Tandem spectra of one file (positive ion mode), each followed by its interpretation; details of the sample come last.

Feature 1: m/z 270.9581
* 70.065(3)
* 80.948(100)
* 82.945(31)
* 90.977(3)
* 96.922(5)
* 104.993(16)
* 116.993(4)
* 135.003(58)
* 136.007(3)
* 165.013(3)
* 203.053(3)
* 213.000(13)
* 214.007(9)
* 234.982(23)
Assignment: Unknown. RT 0.3 min.

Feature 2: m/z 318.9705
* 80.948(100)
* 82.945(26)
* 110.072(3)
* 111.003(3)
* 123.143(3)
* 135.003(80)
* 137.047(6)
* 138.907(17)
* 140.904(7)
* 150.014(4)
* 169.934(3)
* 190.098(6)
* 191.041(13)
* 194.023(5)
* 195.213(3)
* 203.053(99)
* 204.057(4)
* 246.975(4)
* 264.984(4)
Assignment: Unknown. RT 0.3 min.

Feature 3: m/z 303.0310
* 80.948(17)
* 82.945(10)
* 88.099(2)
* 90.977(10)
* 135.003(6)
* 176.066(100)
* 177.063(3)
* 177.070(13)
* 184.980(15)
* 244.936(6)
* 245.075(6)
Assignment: Not annotated. RT 0.3 min.

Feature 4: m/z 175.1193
* 60.056(71)
* 70.065(100) C4H8N+
* 71.069(5)
* 72.081(7) C4H10N+
* 92.900(10)
* 106.992(7)
* 112.087(6) C5H10N3+ (loss of CH5NO2)
* 113.071(14) C5H9N2O+ (loss of CH6N2O)
* 115.087(6) C5H11N2O+ (loss of CH4N2O)
* 116.071(64) C5H10NO2+ (loss of CH5N3)
* 125.003(8)
* 128.951(10)
* 130.098(24) C5H12N3O+ (loss of CH3NO)
* 133.927(22)
* 146.962(4)
* 151.937(28)
* 157.109(5) C6H13N4O+ (loss of H2O)
* 158.003(5)
* 158.093(23) C6H12N3O2+ (loss of NH3)
* 159.077(20)
* 160.076(24)
* 175.119(90) C6H15N4O2+ (precursor)
Assignment: Formula C6H14N4O2, ion [M+H]+. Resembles Arginine (N=C(N)NCCCC(N)C(=O)O) but not peak for peak; possibly an isomer. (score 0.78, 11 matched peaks). RT 0.4 min.

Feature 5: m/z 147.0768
* 80.948(2)
* 84.045(100) C4H6NO+ (loss of CH5NO2)
* 84.081(35)
* 85.048(4)
* 86.060(2)
* 101.071(6) C4H9N2O+ (loss of CH2O2)
* 102.055(11) C4H8NO2+ (loss of CH3NO)
* 130.050(81) C5H8NO3+ (loss of NH3)
* 130.087(17)
* 131.054(3)
* 147.077(4) C5H11N2O3+ (precursor)
Assignment: C5H10N2O3, seen as [M+H]+. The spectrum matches Glutamine, N=C(O)CCC(N)C(=O)O (MSI level 2). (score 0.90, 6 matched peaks). RT 0.4 min.

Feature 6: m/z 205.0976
* 111.044(5)
* 118.065(8) C8H8N+ (loss of C3H5NO2)
* 128.951(2)
* 129.055(21)
* 132.081(4) C9H10N+ (loss of C2H3NO2)
* 144.081(13) C10H10N+ (loss of CH3NO2)
* 146.060(76) C9H8NO+ (loss of C2H5NO)
* 147.064(8)
* 159.092(9) C10H11N2+ (loss of CH2O2)
* 170.060(5) C11H8NO+ (loss of H2O + NH3)
* 171.065(2)
* 188.071(100) C11H10NO2+ (loss of NH3)
* 189.075(16)
Assignment: [M+H]+, C11H12N2O2, NC(Cc1c[nH]c2ccccc12)C(=O)O, Tryptophan [level 2] Could also be O=C(O)CNCc1c[nH]c2ccccc12. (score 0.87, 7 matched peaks). RT 1.1 min.

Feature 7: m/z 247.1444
* 60.081(49) C3H10N+ protonated trimethylamine
* 118.065(3) C8H8N+
* 144.081(6) C10H10N+
* 146.060(41) C9H8NO+
* 147.064(4)
* 170.060(3) C11H8NO+ (loss of C3H11NO)
* 188.071(100) C11H10NO2+ (loss of C3H9N)
* 189.075(10)
* 192.911(3)
* 224.928(7)
* 225.833(2)
* 247.144(4) C14H19N2O2+ (precursor)
Assignment: C14H18N2O2, seen as [M+H]+. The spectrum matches Hypaphorine, c1cccc2c(CC(C(=O)[O-])[N+](C)(C)C)c[nH]c12 (MSI level 2). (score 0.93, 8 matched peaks). RT 1.4 min.

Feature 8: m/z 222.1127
* 58.066(43) C3H8N+
* 58.067(6)
* 59.073(6)
* 60.081(8) C3H10N+
* 79.054(7) C6H7+
* 91.054(16) C7H7+
* 93.070(22) C7H9+
* 113.964(6)
* 119.049(49) C8H7O+
* 121.065(13) C8H9O+
* 135.044(15) C8H7O2+ (loss of C4H9NO)
* 137.965(10)
* 155.975(21)
* 156.983(8)
* 163.039(9) C9H7O3+ (loss of C3H9N)
* 165.055(33) C9H9O3+ (loss of C3H7N)
* 177.957(14)
* 178.123(46) C11H16NO+ (loss of CO2)
* 179.126(6)
* 182.962(6)
* 200.973(14)
* 222.113(100) C12H16NO3+ (precursor)
Assignment: Composition C12H16NO3+; not identified further. Estimated probability 1.00. RT 1.7 min.

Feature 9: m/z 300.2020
* 58.999(3)
* 59.027(3)
* 66.010(4)
* 85.041(4)
* 89.060(100) C4H9O2+
* 133.086(59) C6H13O3+
* 134.089(4)
* 135.159(4)
* 164.921(6)
* 177.113(16)
* 195.123(5) C8H19O5+
* 239.149(5) C10H23O6+ (loss of C2H7NO)
* 283.175(48) C12H27O7+ (loss of NH3)
* 284.178(11)
Assignment: Best structure, with high confidence: Hexaethylene glycol, OCCOCCOCCOCCOCCOCCO (C12H26O7, [M+NH4]+). Estimated probability 0.93. RT 1.9 min.
Possible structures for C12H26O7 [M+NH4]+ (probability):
- Hexaethylene glycol, OCCOCCOCCOCCOCCOCCO: 0.93
- something else: 0.07

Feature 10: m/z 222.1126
* 58.066(51) C3H8N+
* 60.081(9) C3H10N+
* 79.054(7) C6H7+
* 91.054(16) C7H7+
* 93.070(18) C7H9+
* 113.964(9)
* 118.042(6)
* 119.049(60) C8H7O+
* 121.065(19) C8H9O+
* 135.044(16) C8H7O2+ (loss of C4H9NO)
* 137.965(9)
* 141.959(14)
* 155.975(23)
* 156.983(7)
* 159.969(8)
* 163.039(14) C9H7O3+ (loss of C3H9N)
* 165.055(28) C9H9O3+ (loss of C3H7N)
* 177.956(16)
* 178.123(41) C11H16NO+ (loss of CO2)
* 182.962(6)
* 200.973(26)
* 222.113(100) C12H16NO3+ (precursor)
Assignment: Composition C12H16NO3+; not identified further. Estimated probability 1.00. RT 2.0 min.

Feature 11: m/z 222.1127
* 58.066(56) C3H8N+
* 60.081(7) C3H10N+
* 79.054(11) C6H7+
* 91.054(19) C7H7+
* 93.070(28) C7H9+
* 113.964(11)
* 119.050(60) C8H7O+
* 120.053(7)
* 121.065(18) C8H9O+
* 135.044(11) C8H7O2+ (loss of C4H9NO)
* 137.965(11)
* 141.959(12)
* 155.975(23)
* 156.983(9)
* 159.970(11)
* 163.039(14) C9H7O3+ (loss of C3H9N)
* 165.055(32) C9H9O3+ (loss of C3H7N)
* 174.993(7)
* 177.957(13)
* 178.123(57) C11H16NO+ (loss of CO2)
* 200.973(21)
* 222.113(100) C12H16NO3+ (precursor)
Assignment: Composition C12H16NO3+; not identified further. Estimated probability 1.00. RT 2.2 min.

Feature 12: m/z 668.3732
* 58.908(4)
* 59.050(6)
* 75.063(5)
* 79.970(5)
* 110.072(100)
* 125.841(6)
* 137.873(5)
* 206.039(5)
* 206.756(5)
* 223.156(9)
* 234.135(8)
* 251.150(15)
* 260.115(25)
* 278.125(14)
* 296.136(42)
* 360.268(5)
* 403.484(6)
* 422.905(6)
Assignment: Unassigned. RT 2.3 min.

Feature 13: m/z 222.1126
* 58.066(52) C3H8N+
* 59.073(8)
* 60.081(8) C3H10N+
* 79.054(7) C6H7+
* 91.054(26) C7H7+
* 93.070(24) C7H9+
* 113.964(12)
* 119.049(61) C8H7O+
* 121.065(15) C8H9O+
* 135.045(6) C8H7O2+ (loss of C4H9NO)
* 137.965(8)
* 141.959(9)
* 155.975(24)
* 156.983(8)
* 159.969(8)
* 163.039(10) C9H7O3+ (loss of C3H9N)
* 165.055(22) C9H9O3+ (loss of C3H7N)
* 177.957(15)
* 178.123(45) C11H16NO+ (loss of CO2)
* 179.126(6)
* 200.973(20)
* 222.113(100) C12H16NO3+ (precursor)
Assignment: Composition C12H16NO3+; not identified further. Estimated probability 1.00. RT 2.4 min.

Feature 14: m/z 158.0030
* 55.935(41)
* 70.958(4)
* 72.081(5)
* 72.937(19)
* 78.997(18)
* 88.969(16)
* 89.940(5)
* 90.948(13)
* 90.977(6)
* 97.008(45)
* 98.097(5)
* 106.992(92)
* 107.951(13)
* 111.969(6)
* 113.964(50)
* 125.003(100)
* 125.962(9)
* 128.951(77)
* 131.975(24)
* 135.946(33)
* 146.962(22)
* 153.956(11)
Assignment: Not annotated. RT 2.6 min.

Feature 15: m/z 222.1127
* 58.066(62) C3H8N+
* 59.073(7)
* 72.081(7) C4H10N+
* 79.054(9) C6H7+
* 91.054(23) C7H7+
* 93.070(27) C7H9+
* 113.964(15)
* 119.049(57) C8H7O+
* 121.065(21) C8H9O+
* 135.044(13) C8H7O2+ (loss of C4H9NO)
* 137.964(7)
* 141.959(16)
* 155.975(22)
* 156.983(8)
* 159.969(11)
* 163.039(11) C9H7O3+ (loss of C3H9N)
* 165.055(29) C9H9O3+ (loss of C3H7N)
* 177.957(12)
* 178.123(46) C11H16NO+ (loss of CO2)
* 179.126(7)
* 200.973(13)
* 222.113(100) C12H16NO3+ (precursor)
Assignment: Composition C12H16NO3+; not identified further. Estimated probability 1.00. RT 2.7 min.

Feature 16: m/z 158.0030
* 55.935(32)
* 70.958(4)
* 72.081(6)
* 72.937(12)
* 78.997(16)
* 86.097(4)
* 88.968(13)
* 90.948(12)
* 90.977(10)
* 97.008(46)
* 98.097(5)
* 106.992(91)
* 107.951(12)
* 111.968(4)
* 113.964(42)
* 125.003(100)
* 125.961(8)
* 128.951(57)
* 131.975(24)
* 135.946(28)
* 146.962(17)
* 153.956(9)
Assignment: Unknown. RT 2.9 min.

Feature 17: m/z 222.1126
* 58.066(67) C3H8N+
* 59.073(7)
* 60.081(6) C3H10N+
* 79.054(10) C6H7+
* 91.054(19) C7H7+
* 93.070(26) C7H9+
* 113.964(18)
* 119.049(56) C8H7O+
* 120.053(7)
* 121.065(18) C8H9O+
* 135.044(13) C8H7O2+ (loss of C4H9NO)
* 137.965(10)
* 141.959(15)
* 155.975(26)
* 159.969(11)
* 163.039(12) C9H7O3+ (loss of C3H9N)
* 165.055(29) C9H9O3+ (loss of C3H7N)
* 177.957(10)
* 178.123(45) C11H16NO+ (loss of CO2)
* 179.126(6)
* 200.973(15)
* 222.113(100) C12H16NO3+ (precursor)
Assignment: Composition C12H16NO3+; not identified further. Estimated probability 1.00. RT 2.9 min.

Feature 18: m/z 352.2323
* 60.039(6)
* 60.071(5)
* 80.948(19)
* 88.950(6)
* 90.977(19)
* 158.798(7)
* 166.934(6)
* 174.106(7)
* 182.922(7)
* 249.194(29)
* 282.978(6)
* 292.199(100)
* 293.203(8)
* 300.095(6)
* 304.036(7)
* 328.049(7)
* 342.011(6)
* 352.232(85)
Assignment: Unassigned. RT 3.2 min.

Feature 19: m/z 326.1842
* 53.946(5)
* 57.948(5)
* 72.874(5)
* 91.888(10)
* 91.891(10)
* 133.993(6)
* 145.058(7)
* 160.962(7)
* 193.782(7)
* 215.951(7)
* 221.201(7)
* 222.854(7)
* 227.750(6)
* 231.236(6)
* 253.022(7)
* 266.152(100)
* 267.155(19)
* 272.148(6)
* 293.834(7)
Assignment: Unassigned. RT 3.3 min.

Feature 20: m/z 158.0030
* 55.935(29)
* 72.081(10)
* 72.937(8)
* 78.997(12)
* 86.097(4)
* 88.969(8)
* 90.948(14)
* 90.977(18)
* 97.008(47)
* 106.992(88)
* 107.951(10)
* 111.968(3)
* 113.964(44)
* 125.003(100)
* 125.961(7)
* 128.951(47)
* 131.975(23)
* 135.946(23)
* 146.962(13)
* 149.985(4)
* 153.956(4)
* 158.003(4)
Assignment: No confident match or formula. RT 3.3 min.
